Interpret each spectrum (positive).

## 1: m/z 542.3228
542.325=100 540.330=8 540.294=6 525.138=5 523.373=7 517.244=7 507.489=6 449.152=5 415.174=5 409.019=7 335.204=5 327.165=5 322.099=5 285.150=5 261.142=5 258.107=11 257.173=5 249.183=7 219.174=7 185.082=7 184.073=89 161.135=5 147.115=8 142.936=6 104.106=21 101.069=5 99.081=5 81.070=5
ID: lysophosphatidylcholine; LPC 20:5; C28H48NO7P; [M+H]+. Double-bond position and branching are not determined. Retention 6.9 min.
Peak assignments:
81.070 C6H9+
99.081 C6H11O+
104.106 C5H14NO+
184.073 C5H15NO4P+
185.082 C9H13O4+
219.174 C15H23O+
249.183 C16H25O2+
257.173 C14H25O4+
542.325 precursor

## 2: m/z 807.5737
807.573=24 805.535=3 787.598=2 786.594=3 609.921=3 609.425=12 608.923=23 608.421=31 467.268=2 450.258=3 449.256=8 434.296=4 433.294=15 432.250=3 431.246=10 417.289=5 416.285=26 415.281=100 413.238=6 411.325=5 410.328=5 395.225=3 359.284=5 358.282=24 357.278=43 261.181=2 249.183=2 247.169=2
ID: Ion formula C48H80NaO8+; adduct and structure open. Likely class: Steroids and steroid derivatives. Estimated probability 1.00. Retention 6.8 min.

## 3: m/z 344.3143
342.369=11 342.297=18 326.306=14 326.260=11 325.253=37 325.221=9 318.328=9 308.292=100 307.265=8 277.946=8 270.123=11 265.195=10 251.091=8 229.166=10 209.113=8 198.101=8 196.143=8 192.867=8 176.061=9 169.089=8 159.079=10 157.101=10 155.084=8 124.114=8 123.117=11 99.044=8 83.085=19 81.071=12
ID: Ion formula C20H42NO3+; adduct and structure open. Estimated probability 0.96. Retention 6.7 min.
Peak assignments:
83.085 C6H11+
99.044 C5H7O2+
123.117 C9H15+
308.292 C20H38NO+
326.306 C20H40NO2+

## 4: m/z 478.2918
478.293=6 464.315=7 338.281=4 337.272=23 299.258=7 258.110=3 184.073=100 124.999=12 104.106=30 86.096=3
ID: Ion formula C23H45NO7P+; adduct and structure open. Likely class: Glycerophospholipids. Estimated probability 1.00. Retention 7.1 min.
Peak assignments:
104.106 C5H14NO+
124.999 C2H6O4P+
184.073 C5H15NO4P+
299.258 C18H35O3+
337.272 C21H37O3+
338.281 C17H41NO3P+
478.293 precursor

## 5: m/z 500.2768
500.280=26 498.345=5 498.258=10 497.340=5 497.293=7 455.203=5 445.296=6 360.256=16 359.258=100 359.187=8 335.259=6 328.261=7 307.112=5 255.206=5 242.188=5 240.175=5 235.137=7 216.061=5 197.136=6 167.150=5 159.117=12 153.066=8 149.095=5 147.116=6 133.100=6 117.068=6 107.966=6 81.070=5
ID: lysophosphatidylethanolamine; LPE 20:5; C25H42NO7P; [M+H]+. Retention 6.7 min.
Peak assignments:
81.070 C6H9+
117.068 C9H9+
133.100 C10H13+
147.116 C11H15+
149.095 C10H13O+
153.066 C5H14O3P+
159.117 C12H15+
216.061 C5H15NO6P+
240.175 C17H22N+
242.188 C17H24N+
328.261 C22H34NO+
359.258 C23H35O3+
500.280 precursor

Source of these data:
Species: Mus musculus
MS platform: maXis
This injection: extract: ethanol-water (9:1); health: NASH, obesity; time: 6 months; genotype: wild type; treatment: high-fat diet; material: feces; method: reverse phase C18, ESI positive, maXis Impact HD; antibiotics: none; strain: C57Bl/6
Data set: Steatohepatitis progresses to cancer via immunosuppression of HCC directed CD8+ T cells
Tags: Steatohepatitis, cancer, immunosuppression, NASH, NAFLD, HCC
